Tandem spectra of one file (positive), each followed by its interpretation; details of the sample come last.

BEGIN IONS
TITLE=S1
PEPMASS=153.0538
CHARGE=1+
55.0179 6 C3H3O+ (loss of C5H6O2)
79.0538 5 C6H7+ (loss of C2H2O3)
83.0486 2
97.0643 45 C6H9O+ (loss of C2O2)
111.0434 6 C6H7O2+ (loss of C2H2O)
125.0590 100 C7H9O2+ (loss of CO)
126.0624 2
143.0695 9
153.0538 13 C8H9O3+ precursor
END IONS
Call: Ion formula C8H9O3+; adduct and structure open. RT 295 s.

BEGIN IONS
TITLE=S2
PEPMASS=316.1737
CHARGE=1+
73.0245 6
95.0486 75 C6H7O+
99.0434 56 C5H7O2+
107.0486 18 C7H7O+
111.0436 7 C6H7O2+
115.0383 9 C5H7O3+
119.0846 8 C9H11+
123.0798 13 C8H11O+
127.0748 12 C7H11O2+
133.0641 8 C9H9O+
147.0794 5 C10H11O+
149.0953 9 C10H13O+
151.0745 99 C9H11O2+
153.0538 41 C8H9O3+
165.0899 18 C10H13O2+
167.0693 59 C9H11O3+
183.1006 100 C10H15O3+
189.0897 12 C12H13O2+
191.0702 7
201.1110 6 C10H17O4+
207.0645 7
221.0789 6 C12H13O4+ (loss of C3H13NO2)
221.1162 6 C13H17O3+ (loss of C2H9NO3)
231.1004 12 C14H15O3+ (loss of CH11NO3)
239.0897 10 C12H15O5+ (loss of C3H11NO)
249.0738 6
249.1108 61 C14H17O4+ (loss of CH9NO2)
253.1043 6
263.1264 34 C15H19O4+ (loss of 2 H2O + NH3)
267.0843 8
267.1201 6
281.1002 6
281.1362 28 C15H21O5+ (loss of H2O + NH3)
284.1112 6
299.1099 9
299.1461 9
END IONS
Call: C15H26NO6+; most likely C15H22O6 as [M+NH4]+. No structure assigned. RT 287 s.

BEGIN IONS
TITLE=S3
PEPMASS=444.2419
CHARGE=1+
59.0491 18 C3H7O+
117.0540 100 C5H9O3+
161.0799 11 C7H13O4+
444.2435 5 C18H38NO11+ precursor
END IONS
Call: C18H38NO11+; most likely C18H34O11 as [M+NH4]+. No structure assigned. Likely class: Carboxylic acids and derivatives. RT 295 s.
Candidates for C18H34O11 [M+NH4]+, with the chance of each: 0.46 COC(=O)COCCOCCOCCOCCOCCOCCOCC(=O)OC | 0.05 O=C(O)CCOCCOCCOCCOCCOCCOCCOCCC(=O)O | 0.49 something else

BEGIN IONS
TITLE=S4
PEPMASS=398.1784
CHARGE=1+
99.0435 12 C5H7O2+
215.1052 16 C14H15O2+
229.1218 14 C15H17O2+
243.1002 14
257.1154 22 C16H17O3+
261.1116 12 C15H17O4+
271.1318 13 C17H19O3+
275.1260 18 C16H19O4+
285.1113 25 C17H17O4+
289.1415 19 C17H21O4+
299.1267 18 C18H19O4+ (loss of CH9NO4)
299.1624 13
303.1213 36 C17H19O5+ (loss of C2H9NO3)
313.1049 13 C18H17O5+ (loss of CH11NO3)
317.1368 46 C18H21O5+ (loss of CH7NO3)
320.1140 17
320.1510 13
321.1323 20 C17H21O6+ (loss of C2H7NO2)
331.1159 32 C18H19O6+ (loss of CH9NO2)
335.1474 42 C18H23O6+ (loss of CH5NO2)
338.1233 15
345.1316 35 C19H21O6+ (loss of 2 H2O + NH3)
345.1682 19
348.1073 16
348.1443 15
349.0887 12
349.1278 26
363.1416 100 C19H23O7+ (loss of H2O + NH3)
363.1794 19
366.1106 24
366.1566 22
380.1241 16
380.1696 13
381.1133 14
381.1528 72 C19H25O8+ (loss of NH3)
398.1828 42 C19H28NO8+ precursor
END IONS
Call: Ion formula C19H28NO8+; adduct and structure open. RT 291 s.

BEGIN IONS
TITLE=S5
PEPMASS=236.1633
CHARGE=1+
106.0645 1
176.0678 2
176.1047 1
176.1424 5 C12H18N+ (loss of C2H4O2)
177.0539 1
177.0900 1
180.0283 2
191.1059 1
194.0956 1
204.0639 2
204.1373 54 C13H18NO+ (loss of CH4O)
218.0803 2
218.1155 2
222.0386 3
236.1632 100 C14H22NO2+ precursor
END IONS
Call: C14H22NO2+; most likely C14H21NO2 as [M+H]+. No structure assigned. RT 292 s.

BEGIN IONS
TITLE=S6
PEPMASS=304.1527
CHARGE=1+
82.0647 10 C5H8N+
105.0329 6 C7H5O+ benzoyl
108.0802 3 C7H10N+
119.0484 2 C8H7O+
150.0905 5 C9H12NO+
182.1166 100 C10H16NO2+ (piece *C1CC2CCC(C1C(=O)OC)N2C)
237.1106 2
304.1529 69 C17H22NO4+ precursor
END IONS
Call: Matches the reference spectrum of Cocaine. Formula C17H21NO4, ion [M+H]+, structure COC(=O)C1C(OC(=O)c2ccccc2)CC2CCC1N2C. (Benzenoids > Benzene and substituted derivatives). RT 285 s.

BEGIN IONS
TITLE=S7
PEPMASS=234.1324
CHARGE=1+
97.0642 8 C6H9O+
99.0435 4 C5H7O2+
111.0434 13 C6H7O2+
125.0590 63 C7H9O2+
135.0433 2
143.0695 12 C7H11O3+ (loss of C3H9NO2)
148.0581 3
153.0537 100 C8H9O3+ (loss of C2H11NO2)
157.0850 34 C8H13O3+ (loss of C2H7NO2)
171.0644 3
185.0798 60 C9H13O4+ (loss of CH7NO)
216.1003 3
217.1054 4
END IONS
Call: C10H20NO5+; most likely C10H16O5 as [M+NH4]+. No structure assigned. RT 296 s.
Candidates for C10H16O5 [M+NH4]+, with the chance of each: 0.07 dimethyl 3-acetylhexanedioate, COC(=O)CCC(CC(=O)OC)C(C)=O | 0.04 dimethyl 4-oxooctanedioate, COC(=O)CCCC(=O)CCC(=O)OC | 0.89 something else

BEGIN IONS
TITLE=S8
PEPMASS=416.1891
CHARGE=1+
127.0383 29 C6H7O3+
215.1050 24 C14H15O2+
219.1009 24 C13H15O3+
243.1010 22
247.0946 24
257.1142 26
261.1116 29
271.0953 25 C16H15O4+
275.0914 30
275.1234 32
285.1106 27 C17H17O4+
289.1050 37 C16H17O5+
303.0846 31 C16H15O6+
303.1208 61 C17H19O5+
307.1154 29 C16H19O6+
317.1362 30 C18H21O5+ (loss of CH9NO4)
321.0946 44 C16H17O7+ (loss of C3H13NO2)
321.1311 54 C17H21O6+ (loss of C2H9NO3)
331.1154 36 C18H19O6+ (loss of CH11NO3)
335.1100 25 C17H19O7+ (loss of C2H11NO2)
335.1467 46 C18H23O6+ (loss of CH7NO3)
339.1102 22
339.1401 24
345.1309 25 C19H21O6+ (loss of H9NO3)
349.0891 27
349.1262 58 C18H21O7+ (loss of CH9NO2)
353.1213 37 C17H21O8+ (loss of C2H9NO)
353.1527 31
363.1408 65 C19H23O7+ (loss of 2 H2O + NH3)
367.0952 30
367.1386 53
381.1139 51
381.1523 100 C19H25O8+ (loss of H2O + NH3)
399.1248 27
399.1689 36
416.1927 28 C19H30NO9+ precursor
END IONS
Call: C19H30NO9+; most likely C19H26O9 as [M+NH4]+. No structure assigned. RT 288 s.

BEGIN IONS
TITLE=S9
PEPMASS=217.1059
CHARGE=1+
97.0643 22 C6H9O+
99.0435 3
111.0434 22 C6H7O2+
125.0590 100 C7H9O2+ (loss of C3H8O3)
135.0433 2
143.0695 11 C7H11O3+ (loss of C3H6O2)
153.0537 78 C8H9O3+ (loss of C2H8O2)
157.0851 22 C8H13O3+ (loss of C2H4O2)
171.0640 2
185.0799 10 C9H13O4+ (loss of CH4O)
END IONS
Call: C10H17O5+; most likely C10H16O5 as [M+H]+. No structure assigned. RT 295 s.
Candidates for C10H16O5 [M+H]+, with the chance of each: 0.06 dimethyl 4-oxooctanedioate, COC(=O)CCCC(=O)CCC(=O)OC | 0.04 dimethyl 3-acetylhexanedioate, COC(=O)CCC(CC(=O)OC)C(C)=O | 0.90 something else

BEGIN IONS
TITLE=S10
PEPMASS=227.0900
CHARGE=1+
107.0485 41 C7H7O+
121.1004 3
123.0796 5 C8H11O+
139.0747 2
149.0953 6 C10H13O+ (loss of CH2O4)
153.0537 27 C8H9O3+ (loss of C3H6O2)
167.0693 100 C9H11O3+ (loss of C2H4O2)
169.0849 3
177.0900 5
END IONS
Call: C11H15O5+; most likely C11H14O5 as [M+H]+. No structure assigned. RT 287 s.

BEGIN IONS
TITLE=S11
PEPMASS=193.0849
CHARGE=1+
55.0179 4 C3H3O+
67.0540 2
83.0486 7 C5H7O+
85.0279 8 C4H5O2+
91.0537 7 C7H7+
93.0692 5 C7H9+
95.0485 10 C6H7O+ (loss of C5H6O2)
95.0849 2
99.0434 3 C5H7O2+ (loss of C6H6O)
105.0693 12 C8H9+ (loss of C3H4O3)
107.0485 2
107.0849 4 C8H11+ (loss of C3H2O3)
109.0641 5 C7H9O+ (loss of C4H4O2)
109.1006 8 C8H13+ (loss of C3O3)
111.0433 7 C6H7O2+ (loss of C5H6O)
119.0848 14 C9H11+ (loss of C2H2O3)
121.0639 3 C8H9O+ (loss of C3H4O2)
123.0796 9 C8H11O+ (loss of C3H2O2)
129.0690 4 C10H9+ (loss of CH2O2 + H2O)
133.0640 11 C9H9O+ (loss of C2H4O2)
133.1004 10
135.0798 3 C9H11O+ (loss of C2H2O2)
137.0594 3 C8H9O2+ (loss of C3H4O)
137.0954 7 C9H13O+ (loss of C2O2)
147.0796 31 C10H11O+ (loss of CH2O2)
147.1158 7
149.0587 3 C9H9O2+ (loss of C2H4O)
149.0956 2 C10H13O+ (loss of CO2)
151.0745 14 C9H11O2+ (loss of C2H2O)
151.1109 12
161.0589 3 C10H9O2+ (loss of CH4O)
165.0536 3 C9H9O3+ (loss of C2H4)
165.0900 62 C10H13O2+ (loss of CO)
175.0742 15 C11H11O2+ (loss of H2O)
175.1100 6
193.0848 100 C11H13O3+ precursor
END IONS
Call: Ion formula C11H13O3+; adduct and structure open. RT 284 s.

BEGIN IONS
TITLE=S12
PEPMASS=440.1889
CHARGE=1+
95.0486 15 C6H7O+
111.0796 20 C7H11O+
227.1046 21 C15H15O2+
255.0980 17
255.1366 15 C17H19O2+
257.1162 16 C16H17O3+
281.1157 19 C18H17O3+
285.1106 23
299.1263 28 C18H19O4+
303.1210 17 C17H19O5+
313.1056 18 C18H17O5+
313.1413 21 C19H21O4+
317.1357 23 C18H21O5+
327.1205 32 C19H19O5+
331.1155 19 C18H19O6+
331.1511 16 C19H23O5+
341.1361 21 C20H21O5+ (loss of CH9NO4)
345.1308 49 C19H21O6+ (loss of C2H9NO3)
355.1161 23 C20H19O6+ (loss of CH11NO3)
359.1082 16
359.1470 43 C20H23O6+ (loss of CH7NO3)
362.1234 20
363.1431 20
373.1270 35 C20H21O7+ (loss of CH9NO2)
377.1184 16
377.1576 50 C20H25O7+ (loss of CH5NO2)
387.1393 45
387.1798 16
390.1553 19
391.1391 45
405.1143 16
405.1524 100 C21H25O8+ (loss of H2O + NH3)
408.1252 19
408.1662 22
423.1209 25
423.1673 63
END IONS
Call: C21H30NO9+; most likely C21H26O9 as [M+NH4]+. No structure assigned. RT 294 s.

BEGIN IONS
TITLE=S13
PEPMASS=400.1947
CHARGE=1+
59.0491 25 C3H7O+
117.0540 88 C5H9O3+
144.0647 21
176.0909 34 C7H14NO4+
201.0904 23 C13H13O2+
215.1051 19 C14H15O2+
217.0853 23 C13H13O3+
227.1049 18
241.1214 23 C16H17O2+
245.1160 25
259.0951 26
259.1310 19 C16H19O3+
277.1054 32
287.0897 23 C16H15O5+
287.1259 38 C17H19O4+
291.1209 22 C16H19O5+
301.1409 29 C18H21O4+ (loss of CH9NO4)
305.1000 43 C16H17O6+ (loss of C3H13NO2)
305.1367 34 C17H21O5+ (loss of C2H9NO3)
315.1211 22 C18H19O5+ (loss of CH11NO3)
319.1152 39 C17H19O6+ (loss of C2H11NO2)
319.1521 45 C18H23O5+ (loss of CH7NO3)
323.1060 24
333.0948 39
333.1314 30 C18H21O6+ (loss of CH9NO2)
337.1260 47 C17H21O7+ (loss of C2H9NO)
337.1624 26 C18H25O6+ (loss of CH5NO2)
347.1100 24
347.1467 54 C19H23O6+ (loss of 2 H2O + NH3)
351.1038 42
351.1407 31
365.1203 78
365.1576 100 C19H25O7+ (loss of H2O + NH3)
368.1297 27
383.1242 46
383.1675 30 C19H27O8+ (loss of NH3)
END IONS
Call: Ion formula C19H30NO8+; adduct and structure open. RT 291 s.

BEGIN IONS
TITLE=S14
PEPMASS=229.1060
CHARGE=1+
81.0695 19 C6H9+
83.0850 7 C6H11+
85.0643 14 C5H9O+
95.0486 3
95.0849 6 C7H11+
105.0692 4
107.0849 24 C8H11+
109.0642 100 C7H9O+
109.1005 3
111.0434 10 C6H7O2+
119.0850 3
123.0798 25 C8H11O+
123.1161 35 C9H15+
125.0954 11 C8H13O+
127.0747 8 C7H11O2+
135.0797 44 C9H11O+ (loss of C2H6O4)
137.0589 6 C8H9O2+ (loss of C3H8O3)
141.0903 7 C8H13O2+ (loss of C3H4O3)
143.1057 5 C8H15O2+ (loss of C3H2O3)
147.1161 8
151.0746 14 C9H11O2+ (loss of C2H6O3)
151.1109 4
155.0695 6 C8H11O3+ (loss of C3H6O2)
165.1266 14
169.0851 42 C9H13O3+ (loss of C2H4O2)
171.1009 3
175.1108 16
179.0693 10 C10H11O3+ (loss of CH6O2)
183.1009 6 C10H15O3+ (loss of CH2O2)
183.1370 11
193.1216 30
197.0809 6
198.0780 6
201.0889 3
202.0851 5
211.1306 4
END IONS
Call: C11H17O5+; most likely C11H16O5 as [M+H]+. No structure assigned. RT 293 s.

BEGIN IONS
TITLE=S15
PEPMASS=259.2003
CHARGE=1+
69.0696 4 C5H9+
86.0960 100 C5H12N+
107.0485 4 C7H7O+
124.0752 3
146.1168 28 C7H16NO2+
153.0538 2
167.0695 28
227.0899 3
259.2015 6 C13H27N2O3+ precursor
END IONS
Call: C13H27N2O3+; most likely C13H26N2O3 as [M+H]+. No structure assigned. Likely class: Carboxylic acids and derivatives. RT 290 s.

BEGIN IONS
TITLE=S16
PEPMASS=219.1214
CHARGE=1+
81.0694 7 C6H9+
109.0642 20 C7H9O+
137.0590 100 C8H9O2+ (loss of C2H10O3)
138.0624 2
141.0903 4 C8H13O2+ (loss of C2H6O3)
152.0778 2
159.0795 3
169.0849 12 C9H13O3+ (loss of CH6O2)
173.0953 2
187.0954 4
END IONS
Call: C10H19O5+; most likely C10H18O5 as [M+H]+. No structure assigned. RT 289 s.

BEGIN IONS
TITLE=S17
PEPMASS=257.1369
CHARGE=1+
95.0486 55 C6H7O+
99.0435 6 C5H7O2+
107.0485 10 C7H7O+
109.0642 5 C7H9O+
111.0435 5 C6H7O2+
119.0849 6 C9H11+
121.0641 13 C8H9O+
123.0433 9 C7H7O2+
123.0797 7 C8H11O+
125.0588 7 C7H9O2+
137.0591 10 C8H9O2+
137.0954 7 C9H13O+
147.0796 15 C10H11O+
149.0589 63
151.0381 16
151.0745 10 C9H11O2+
161.0952 9 C11H13O+ (loss of C2H8O4)
165.0538 21
165.0900 22 C10H13O2+ (loss of C3H8O3)
167.0694 10 C9H11O3+ (loss of C4H10O2)
179.0695 9 C10H11O3+ (loss of C3H10O2)
179.1057 13 C11H15O2+ (loss of C2H6O3)
181.0848 34 C10H13O3+ (loss of C3H8O2)
183.0643 23 C9H11O4+ (loss of C4H10O)
189.0900 14 C12H13O2+ (loss of CH8O3)
193.0484 16
193.0849 11 C11H13O3+ (loss of C2H8O2)
193.1213 7 C12H17O2+ (loss of CH2O2 + H2O)
197.0797 18 C10H13O4+ (loss of C3H8O)
197.1161 5 C11H17O3+ (loss of C2H4O2)
207.0643 6
207.1004 100 C12H15O3+ (loss of CH6O2)
211.0584 10
221.1159 6 C13H17O3+ (loss of 2 H2O)
225.0744 21
225.1098 8
END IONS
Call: C13H21O5+; most likely C13H20O5 as [M+H]+. No structure assigned. RT 295 s.

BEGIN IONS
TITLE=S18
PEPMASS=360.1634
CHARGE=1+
60.0443 17
93.0694 13 C7H9+
102.0544 100
107.0849 15 C8H11+
115.0381 11 C5H7O3+
119.0849 14 C9H11+
120.0648 52
123.0799 12 C8H11O+
131.0847 10 C10H11+
133.1004 11 C10H13+
155.0692 10 C8H11O3+
159.1160 10 C12H15+
161.0953 11 C11H13O+
177.0900 10 C11H13O2+
205.0851 19
219.1005 19 C13H15O3+
233.0798 16 C13H13O4+
237.1109 13 C13H17O4+
242.1737 14 C13H24NO3+
243.1769 32
247.0956 25 C14H15O4+
251.0899 11 C13H15O5+
265.1054 33 C14H17O5+ (loss of C2H9NO3)
275.0894 13 C15H15O5+ (loss of CH11NO3)
279.1210 26 C15H19O5+ (loss of CH7NO3)
283.1154 20 C14H19O6+ (loss of C2H7NO2)
293.1009 30 C15H17O6+ (loss of CH9NO2)
297.1317 23 C15H21O6+ (loss of CH5NO2)
307.1155 22 C16H19O6+ (loss of 2 H2O + NH3)
307.1516 11
311.1110 29 C15H19O7+ (loss of CH7NO)
325.1258 54 C16H21O7+ (loss of H2O + NH3)
325.1629 14
342.1343 10
342.2257 31
343.1363 27 C16H23O8+ (loss of NH3)
END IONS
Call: Ion formula C16H26NO8+; adduct and structure open. RT 294 s.

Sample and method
Listed for the study as a whole: environmental samples, Synechococcus
Instrument: Q Exactive Plus
Preparation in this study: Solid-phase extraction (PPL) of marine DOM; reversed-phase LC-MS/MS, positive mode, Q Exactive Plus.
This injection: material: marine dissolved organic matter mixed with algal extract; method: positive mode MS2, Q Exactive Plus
Dataset: DOM Inter-Laboratory-LCMS-2021-Lab030
